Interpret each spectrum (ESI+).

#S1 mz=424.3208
57.0704(48) [C4H9+],69.0702(297) [C5H9+],83.0857(81) [C6H11+],93.0701(26) [C7H9+],95.0853(24) [C7H11+],97.0649(52) [C6H9O+],107.0855(50) [C8H11+],119.0855(56) [C9H11+],121.1011(26),125.1324(79) [C9H17+],133.1008(28),135.1170(27),159.1166(33) [C12H15+],170.0960(42) [C12H12N+],177.1273(27) [C12H17O+],184.1117(35) [C13H14N+],188.1067(23) [C12H14NO+],190.1225(25) [C12H16NO+],203.1303(50),204.1384(49) [C13H18NO+],222.1284(27) [C16H16N+],247.2053(29) [C17H27O+ loss of C11H15NO],281.1774(32),406.3106(540) [C28H40NO+ loss of H2O],424.3213(999) [C28H42NO2+ precursor].
What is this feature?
Composition C28H42NO2+; not identified further. Observed at 5.9 min.

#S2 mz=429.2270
57.0340(574) [C3H5O+],67.0546(329) [C5H7+],79.0544(480) [C6H7+],81.0336(365) [C5H5O+],81.0700(338) [C6H9+],91.0543(500) [C7H7+],93.0699(492) [C7H9+],95.0855(279) [C7H11+],103.0390(645) [C4H7O3+],105.0699(454) [C8H9+],107.0856(341) [C8H11+],109.0284(356) [C6H5O2+],117.0698(355) [C9H9+],119.0855(403) [C9H11+],129.0547(292) [C6H9O3+],129.0697(334) [C10H9+],131.0856(449),133.1011(354),143.0856(360) [C11H11+],145.1012(390),147.0803(249) [C10H11O+],157.1012(322) [C12H13+],169.1010(312) [C13H13+],171.1167(257) [C13H15+],183.1167(247) [C14H15+],309.1848(293) [C21H25O2+ loss of C4H8O4],337.1799(326) [C22H25O3+ loss of C3H8O3],429.2271(999) [C25H33O6+ precursor].
Which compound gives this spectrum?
Composition C25H33O6+; not identified further. Observed at 5.9 min.

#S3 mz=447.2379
57.0340(244) [C3H5O+],67.0546(417) [C5H7+],69.0338(999) [C4H5O+],79.0544(532) [C6H7+],81.0701(380) [C6H9+],91.0542(403) [C7H7+],93.0699(627) [C7H9+],95.0855(328) [C7H11+],97.0285(424) [C5H5O2+],99.0441(168) [C5H7O2+],103.0389(198) [C4H7O3+],105.0699(375) [C8H9+],107.0856(241) [C8H11+],117.0699(179) [C9H9+],119.0855(347) [C9H11+],121.1012(319),125.0233(997) [C6H5O3+],129.0696(157) [C10H9+],131.0855(265),133.1011(292),143.0856(149) [C11H11+],145.1012(221),147.1168(213),157.1012(159) [C12H13+],171.1169(157) [C13H15+],189.1637(210) [C14H21+],213.1636(170) [C16H21+],447.2371(233) [C25H35O7+ precursor].
What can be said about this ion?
Composition C25H35O7+; not identified further. Observed at 5.9 min.

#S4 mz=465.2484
57.0340(491) [C3H5O+],67.0546(370) [C5H7+],69.0339(262) [C4H5O+],79.0545(396) [C6H7+],81.0701(432) [C6H9+],91.0542(346) [C7H7+],93.0700(530) [C7H9+],95.0855(441) [C7H11+],97.0285(492) [C5H5O2+],103.0390(786) [C4H7O3+],105.0700(418) [C8H9+],107.0856(364) [C8H11+],119.0856(464) [C9H11+],121.1013(376),125.0234(629) [C6H5O3+],131.0858(335),133.1012(507),143.0856(255) [C11H11+],145.1014(278),147.1170(472),157.0497(551) [C7H9O4+],157.1013(329) [C12H13+],171.1167(316) [C13H15+],187.1481(305) [C14H19+],189.1638(999) [C14H21+],213.1638(830) [C16H21+],231.1746(545) [C16H23O+],333.2055(365) [C20H29O4+ loss of C5H8O4].
What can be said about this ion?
Composition C25H37O8+; not identified further. Observed at 5.9 min.

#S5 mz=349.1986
55.0184(25) [C3H3O+],55.0547(46) [C4H7+],57.0704(47) [C4H9+],67.0546(206) [C5H7+],69.0702(64) [C5H9+],79.0545(53) [C6H7+],81.0701(264) [C6H9+],83.0856(67) [C6H11+],85.1013(75) [C6H13+],91.0542(37) [C7H7+],93.0699(70) [C7H9+],95.0855(262) [C7H11+],97.1012(40) [C7H13+],105.0699(34) [C8H9+],107.0855(66) [C8H11+],109.1012(161) [C8H13+],111.0803(27) [C7H11O+],113.0960(73) [C7H13O+],119.0855(47) [C9H11+],121.1011(64),123.1168(51) [C9H15+],125.0961(25) [C8H13O+],133.1013(52),135.1167(39),147.1167(37),165.1275(32) [C11H17O+ loss of C7H13NaO4],277.2166(39),349.1983(999) [C18H30NaO5+ precursor].
What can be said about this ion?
Composition C18H30NaO5+; not identified further. Another ion of the same compound would help confirm this. Observed at 6.0 min.

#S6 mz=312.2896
55.0548(59) [C4H7+],57.0340(27) [C3H5O+],57.0704(46) [C4H9+],67.0546(268) [C5H7+],69.0702(114) [C5H9+],70.0654(63) [C4H8N+],71.0858(30) [C5H11+],74.0603(498) [C3H8NO+],79.0544(40) [C6H7+],81.0701(234) [C6H9+],82.0734(26),83.0856(111) [C6H11+],86.0602(24) [C4H8NO+],91.0542(24) [C7H7+],93.0699(49) [C7H9+],94.0653(25) [C6H8N+],95.0856(223) [C7H11+],97.1012(49) [C7H13+],107.0853(36) [C8H11+],109.1013(114) [C8H13+],121.1011(39),122.1046(23),123.1168(45) [C9H15+ loss of C10H23NO2],135.1169(25),264.2684(32) [C18H34N+ loss of CH4O2],276.2689(49) [C19H34N+ loss of 2 H2O],294.2792(376) [C19H36NO+ loss of H2O],312.2904(999) [C19H38NO2+ precursor].
What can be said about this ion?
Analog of SPB 17:1;O2; mass difference +26.0157, +C2H2. Likely C19H37NO2, observed as [M+H]+. The link is tentative. Observed at 6.0 min.

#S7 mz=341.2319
55.0183(379) [C3H3O+],55.0546(176) [C4H7+],67.0546(122) [C5H7+],69.0702(104) [C5H9+],71.0858(145) [C5H11+],81.0700(180) [C6H9+],83.0856(160) [C6H11+],93.0699(176) [C7H9+],95.0854(273) [C7H11+],99.0803(132) [C6H11O+],107.0852(117) [C8H11+],109.1011(160) [C8H13+],111.0442(166) [C6H7O2+],111.0804(999) [C7H11O+],119.0855(207) [C9H11+],125.0960(115) [C8H13O+],137.0960(366) [C9H13O+],153.0908(371) [C9H13O2+ loss of C10H20O3],163.1115(126) [C11H15O+ loss of C8H18O4],165.0909(193) [C10H13O2+ loss of C9H20O3],179.1064(141) [C11H15O2+ loss of C8H18O3],245.1902(203) [C17H25O+ loss of C2H8O4],263.2001(135) [C17H27O2+ loss of C2H6O3],273.1846(288) [C18H25O2+ loss of CH8O3],287.0451(132),291.1951(834) [C18H27O3+ loss of CH6O2],305.2113(114) [C19H29O3+ loss of 2 H2O],323.2216(147) [C19H31O4+ loss of H2O].
Best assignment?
Composition C19H33O5+; not identified further. Observed at 6.0 min.

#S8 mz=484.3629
57.0339(68) [C3H5O+],58.0655(68) [C3H8N+],67.0546(159) [C5H7+],79.0544(200) [C6H7+],81.0701(125) [C6H9+],91.0543(46) [C7H7+],93.0699(268) [C7H9+],95.0854(131) [C7H11+],103.0389(53) [C4H7O3+],107.0855(66) [C8H11+],109.1011(49) [C8H13+],119.0854(53) [C9H11+],121.1011(216),133.1012(43),135.1165(58),144.1022(93) [C7H14NO2+],145.1014(52),236.1492(999) [C10H22NO5+],335.2215(706),466.3532(199) [C27H48NO5+ loss of H2O],484.3649(400) [C27H50NO6+ precursor].
Best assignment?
Level 3: LDGTS 17:2 | C27H49NO6 | [M+H]+. Observed at 6.1 min.

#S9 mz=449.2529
57.0339(267) [C3H5O+],67.0545(586) [C5H7+],69.0338(771) [C4H5O+],69.0701(238) [C5H9+],79.0544(576) [C6H7+],81.0700(731) [C6H9+],91.0542(327) [C7H7+],93.0698(825) [C7H9+],95.0855(665) [C7H11+],97.0283(472) [C5H5O2+],103.0388(194) [C4H7O3+],105.0697(332) [C8H9+],107.0855(368) [C8H11+],109.0285(195) [C6H5O2+],109.1011(381) [C8H13+],119.0855(330) [C9H11+],121.1011(645),125.0232(999) [C6H5O3+],131.0854(268),133.1011(376),135.1167(273),145.1011(296),147.1167(253),157.1010(226) [C12H13+],159.1169(246) [C12H15+],335.2215(256) [C20H31O4+ loss of C5H6O3],431.2428(209) [C25H35O6+ loss of H2O],449.2511(479) [C25H37O7+ precursor].
What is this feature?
Ion formula probably C25H37O7+. Observed at 6.1 min.

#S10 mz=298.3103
57.0703(50) [C4H9+],60.0812(154) [C3H10N+],71.0494(131) [C4H7O+],81.0700(80) [C6H9+],83.0856(47) [C6H11+],95.0854(100) [C7H11+],109.1011(66) [C8H13+ loss of C11H27NO],239.2368(999) [C16H31O+ loss of C3H9N],298.3102(261) [C19H40NO+ precursor].
Identity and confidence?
Likely formula C19H40NO ([M]+, ion C19H40NO+). Observed at 6.2 min.
Candidates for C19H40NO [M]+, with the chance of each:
  CCCCCCCCCCCCC(=O)CCC[N+](C)(C)C (in silico) 15%
  trimethyl(5-oxohexadecyl)azanium, CCCCCCCCCCCC(=O)CCCC[N+](C)(C)C 5%
  not listed 80%

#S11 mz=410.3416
57.0704(15) [C4H9+],69.0702(86) [C5H9+],81.0701(16) [C6H9+],83.0857(18) [C6H11+],172.1120(180) [C12H14N+],174.1277(135) [C12H16N+],190.1225(368) [C12H16NO+],214.1589(15) [C15H20N+ loss of C13H24O],268.2058(25) [C19H26N+ loss of C9H18O],392.3315(236) [C28H42N+ loss of H2O],410.3417(999) [C28H44NO+ precursor].
Which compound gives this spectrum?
Likely formula C28H43NO ([M+H]+, ion C28H44NO+). Observed at 6.3 min.

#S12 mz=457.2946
55.0547(55) [C4H7+],57.0703(169) [C4H9+],69.0701(999) [C5H9+],81.0700(749) [C6H9+],83.0856(359) [C6H11+],93.0698(57) [C7H9+],95.0855(151) [C7H11+],107.0850(65) [C8H11+],109.0647(340) [C7H9O+],109.1012(81) [C8H13+],119.0856(82) [C9H11+],121.1009(54),125.0958(108) [C8H13O+],125.1323(260) [C9H17+],127.0752(465) [C7H11O2+],133.1010(62),161.0959(314) [C11H13O+],163.0751(168) [C10H11O2+],179.1066(172) [C11H15O2+],189.0909(246) [C12H13O2+],201.1272(78) [C14H17O+],207.1015(216) [C12H15O3+],215.1427(150) [C15H19O+],243.1377(109) [C16H19O2+],285.2206(62) [C20H29O+ loss of C8H12O4],303.2328(101) [C20H31O2+ loss of C8H10O3],313.2158(167) [C21H29O2+ loss of C7H12O3],457.2952(107) [C28H41O5+ precursor].
What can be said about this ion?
Composition C28H41O5+; not identified further. Observed at 6.3 min.

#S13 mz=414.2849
68.0497(109) [C4H6N+],69.0702(117) [C5H9+],72.0446(132) [C3H6NO+],81.0699(112) [C6H9+],82.0652(106) [C5H8N+],84.0445(150) [C4H6NO+],86.0600(119) [C4H8NO+],98.0599(245) [C5H8NO+],107.0854(113) [C8H11+],109.1010(115) [C8H13+],110.0599(127) [C6H8NO+],114.0551(227) [C5H8NO2+],126.1278(167) [C8H16N+],128.0705(921) [C6H10NO2+],142.1225(116) [C8H16NO+],144.0654(130) [C6H10NO3+],154.1226(318) [C9H16NO+],156.1385(134) [C9H18NO+],180.1377(165) [C11H18NO+],198.1484(124) [C11H20NO2+],210.1489(211) [C12H20NO2+],228.1594(999) [C12H22NO3+ loss of C10H18O3],300.1803(167) [C15H26NO5+ loss of C7H14O],313.2917(108),314.1958(411) [C16H28NO5+ loss of C6H12O],314.2957(114),396.2757(145),414.2846(708) [C22H40NO6+ precursor].
Best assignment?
Composition C22H40NO6+; not identified further. Observed at 6.4 min.

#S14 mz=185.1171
55.0183(85) [C3H3O+ loss of C7H14O2],55.0547(646) [C4H7+ loss of C6H10O3],57.0340(89) [C3H5O+ loss of C7H12O2],67.0546(233) [C5H7+ loss of C5H10O3],69.0702(239) [C5H9+ loss of C5H8O3],71.0494(847) [C4H7O+ loss of C6H10O2],79.0544(470) [C6H7+ loss of C4H10O3],81.0700(472) [C6H9+ loss of C4H8O3],83.0493(128) [C5H7O+ loss of C5H10O2],83.0856(430) [C6H11+ loss of C4H6O3],85.0285(156),91.0543(90),93.0699(619) [C7H9+ loss of C3H8O3],95.0855(154) [C7H11+ loss of C3H6O3],97.0647(79) [C6H9O+ loss of C4H8O2],97.1012(766) [C7H13+ loss of C3H4O3],105.0699(108),107.0855(527) [C8H11+ loss of C2H6O3],121.1011(551),125.0960(598) [C8H13O+ loss of C2H4O2],131.0854(166),139.1116(999) [C9H15O+ loss of CH2O2],143.0857(115),149.0960(386),157.1010(107),167.1067(120),170.1090(71),185.1169(327) [C10H17O3+ precursor].
Which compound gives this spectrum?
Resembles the [M+H-H2O]+ spectrum of FA 13:1;O2 (m/z 227.1642); the precursor differs by -C3H6. That gives C10H17O3+. The scaffold is a hypothesis. Observed at 6.4 min.

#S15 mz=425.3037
55.0547(109) [C4H7+],57.0703(268) [C4H9+],67.0545(156) [C5H7+],69.0702(999) [C5H9+],71.0858(137),81.0700(474) [C6H9+],83.0856(464) [C6H11+],93.0699(188) [C7H9+],95.0855(330) [C7H11+],107.0855(261) [C8H11+],109.1011(269) [C8H13+],119.0852(111) [C9H11+],121.1009(233),123.1169(147) [C9H15+],133.1012(147),135.1165(108),145.1006(123),147.1166(120),161.0960(112) [C11H13O+],163.1478(183) [C12H19+],173.0960(224) [C12H13O+],185.0963(129) [C13H13O+],191.1061(163) [C12H15O2+],265.1581(168) [C19H21O+ loss of C9H20O2],283.1686(253),301.1795(155),407.2953(395) [C28H39O2+ loss of H2O],425.3048(482) [C28H41O3+ precursor].
Identity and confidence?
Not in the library, but it fragments like Ergosterol peroxide (CC(C)C(C)C=CC(C)C1CCC2C1(C)CCC1C23C=CC2(CC(O)CCC12C)OO3) offset by -4.0313 = -H4. Formula C28H40O3, [M+H]+. Most simply four fewer hydrogens (two more double bonds or rings), position undetermined. The link is tentative. Observed at 6.5 min.

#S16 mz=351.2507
55.0547(157) [C4H7+],57.0703(324) [C4H9+],67.0546(506) [C5H7+],69.0702(296) [C5H9+],71.0858(329) [C5H11+],79.0544(164) [C6H7+],81.0700(824) [C6H9+],83.0857(224) [C6H11+],93.0698(288) [C7H9+],95.0855(885) [C7H11+],97.1011(175) [C7H13+],99.0804(109) [C6H11O+],105.0699(114) [C8H9+],107.0854(265) [C8H11+],109.1012(406) [C8H13+],119.0855(209) [C9H11+],121.1010(287),123.1166(222) [C9H15+],133.1010(151),135.1167(230),141.1273(117) [C9H17O+],147.1168(165),149.1324(108) [C11H17+],161.1323(213) [C12H17+ loss of C7H19NaO4],259.2061(137) [C18H27O+ loss of CH9NaO3],277.2163(110) [C18H29O2+ loss of CH7NaO2],333.3143(116),351.2502(999) [C19H36NaO4+ precursor].
What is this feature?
Composition C19H36NaO4+; not identified further. Another ion of the same compound would help confirm this. Observed at 6.5 min.

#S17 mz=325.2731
55.0547(233) [C4H7+],67.0546(650) [C5H7+],69.0702(403) [C5H9+],71.0495(154) [C4H7O+],71.0858(84) [C5H11+],79.0544(118) [C6H7+],81.0700(999) [C6H9+],83.0856(349) [C6H11+],85.0648(185) [C5H9O+],91.0541(97) [C7H7+],93.0699(237) [C7H9+],95.0855(913) [C7H11+],97.1011(108) [C7H13+],99.0804(97) [C6H11O+],105.0698(132) [C8H9+],107.0855(180) [C8H11+],109.1011(423) [C8H13+],119.0855(141) [C9H11+],121.1010(227),123.1167(223) [C9H15+],135.1168(178),137.1324(172) [C10H17+ loss of C10H20O3],141.1273(285),147.1167(190),173.1325(104) [C13H17+ loss of C7H20O3],293.2106(111),293.2475(251),325.2740(111) [C20H37O3+ precursor].
Best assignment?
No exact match. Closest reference: FA 18:2;O ([M+H]+ 297.2424), shifted by +28.0313 (+C2H4). Ion C20H37O3+, neutral C20H36O3. Likely change: C2H4 more (chain two carbons longer, or two methyls). The link is tentative. Observed at 6.6 min.

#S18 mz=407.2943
57.0704(116) [C4H9+],67.0546(111) [C5H7+],69.0702(583) [C5H9+],71.0858(144) [C5H11+],81.0700(274) [C6H9+],83.0856(288) [C6H11+],93.0697(186) [C7H9+],95.0855(262) [C7H11+],97.1011(104) [C7H13+],105.0698(111) [C8H9+],107.0854(232) [C8H11+],109.1010(104) [C8H13+],121.1011(187),133.1009(118),145.1008(154),157.1008(123) [C12H13+],161.0962(144) [C11H13O+],173.0959(192) [C12H13O+],185.0961(124) [C13H13O+],197.1326(108) [C15H17+],225.1270(130) [C16H17O+ loss of C12H22O],235.1472(125) [C18H19+ loss of C10H20O2],265.1583(147) [C19H21O+ loss of C9H18O],281.1538(121) [C19H21O2+ loss of C9H18],283.1693(170) [C19H23O2+ loss of C9H16],319.2056(111) [C23H27O+ loss of C5H12O],389.2831(329) [C28H37O+ loss of H2O],407.2940(999) [C28H39O2+ precursor].
What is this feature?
Ion formula probably C28H39O2+. Observed at 6.6 min.

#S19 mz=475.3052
57.0703(205) [C4H9+],67.0546(53) [C5H7+],69.0702(976) [C5H9+],81.0700(188) [C6H9+],83.0856(296) [C6H11+],95.0855(48) [C7H11+],109.0647(105) [C7H9O+],119.0855(41) [C9H11+],125.1324(308) [C9H17+],127.0753(395) [C7H11O2+],137.0596(47) [C8H9O2+],161.0960(217) [C11H13O+],179.1065(999) [C11H15O2+],189.0906(196) [C12H13O2+],197.1324(54) [C15H17+],201.1277(52) [C14H17O+],207.1014(211) [C12H15O3+],215.1430(253) [C15H19O+],233.1537(138) [C15H21O2+],243.1384(72) [C16H19O2+],285.2208(69) [C20H29O+ loss of C8H14O5],303.2316(672) [C20H31O2+ loss of C8H12O4],313.2161(80) [C21H29O2+ loss of C7H14O4],349.2375(91) [C21H33O4+ loss of C7H10O2].
What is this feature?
Composition C28H43O6+; not identified further. Observed at 6.7 min.

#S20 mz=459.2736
57.0340(315) [C3H5O+],67.0546(480) [C5H7+],69.0702(605) [C5H9+],79.0544(350) [C6H7+],81.0336(390) [C5H5O+],81.0700(681) [C6H9+],83.0855(334) [C6H11+],91.0543(285) [C7H7+],93.0699(703) [C7H9+],95.0854(574) [C7H11+],105.0698(403) [C8H9+],107.0855(425) [C8H11+],109.0285(258) [C6H5O2+],117.0697(300) [C9H9+],119.0855(426) [C9H11+],121.1012(336),131.0854(360),133.1012(346),135.1168(257),145.1011(478),147.1165(309),157.1011(302) [C12H13+],159.1166(300) [C12H15+],171.1166(268) [C13H15+],199.1109(257) [C14H15O+],339.2311(428) [C23H31O2+ loss of C4H8O4],367.2257(458) [C24H31O3+ loss of C3H8O3],459.2718(999) [C27H39O6+ precursor].
Identity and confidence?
Composition C27H39O6+; not identified further. Observed at 6.7 min.

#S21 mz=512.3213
55.0548(57) [C4H7+],57.0340(78) [C3H5O+],67.0545(162) [C5H7+],69.0701(67) [C5H9+],79.0543(170) [C6H7+],81.0700(253) [C6H9+],91.0544(68) [C7H7+],93.0698(247) [C7H9+],95.0854(245) [C7H11+],103.0389(51) [C4H7O3+],105.0698(77) [C8H9+],107.0856(129) [C8H11+],109.1010(83) [C8H13+],119.0853(83) [C9H11+],121.1012(163),131.0853(51),133.1008(78),135.1167(81),145.1010(47),147.1166(48),159.1166(41) [C12H15+],161.1322(41) [C12H17+],363.2528(999) [C22H35O4+ loss of C5H11NO4].
Which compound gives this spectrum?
Composition C27H46NO8+; not identified further. Observed at 6.8 min.

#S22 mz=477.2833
57.0341(141) [C3H5O+],67.0546(350) [C5H7+],69.0338(194) [C4H5O+],69.0702(251) [C5H9+],79.0544(216) [C6H7+],81.0700(487) [C6H9+],83.0857(175) [C6H11+],91.0544(150) [C7H7+],93.0699(325) [C7H9+],95.0855(500) [C7H11+],97.0284(999) [C5H5O2+],103.0389(133) [C4H7O3+],105.0696(183) [C8H9+],107.0855(270) [C8H11+],109.1011(274) [C8H13+],119.0852(223) [C9H11+],121.1011(217),125.0233(168) [C6H5O3+],131.0853(167),133.1015(207),135.1170(197),145.1012(184),147.1167(162),159.1168(149) [C12H15+],339.2328(128) [C23H31O2+ loss of C4H10O5],363.2541(124),459.2687(129),477.2824(158) [C27H41O7+ precursor].
Annotation?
Ion formula probably C27H41O7+. Observed at 6.8 min.
Candidates, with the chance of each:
  Butyrolactol B, CC(C)CCC=CC=CCCC=CC=CCC(C)C(O)C(O)C(O)C(O)C(O)C1OC(=O)C(O)C1O as [M+H-2H2O]+ 11%
  CCC=CCC=CCC=CCCCCCCCC(=O)OC1=C(O)C(C2COC(C)(C)O2)OC1=O as [M+H]+ 7%
  not listed 82%

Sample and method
Source given for the study: environmental samples
Instrument: Q Exactive
Preparation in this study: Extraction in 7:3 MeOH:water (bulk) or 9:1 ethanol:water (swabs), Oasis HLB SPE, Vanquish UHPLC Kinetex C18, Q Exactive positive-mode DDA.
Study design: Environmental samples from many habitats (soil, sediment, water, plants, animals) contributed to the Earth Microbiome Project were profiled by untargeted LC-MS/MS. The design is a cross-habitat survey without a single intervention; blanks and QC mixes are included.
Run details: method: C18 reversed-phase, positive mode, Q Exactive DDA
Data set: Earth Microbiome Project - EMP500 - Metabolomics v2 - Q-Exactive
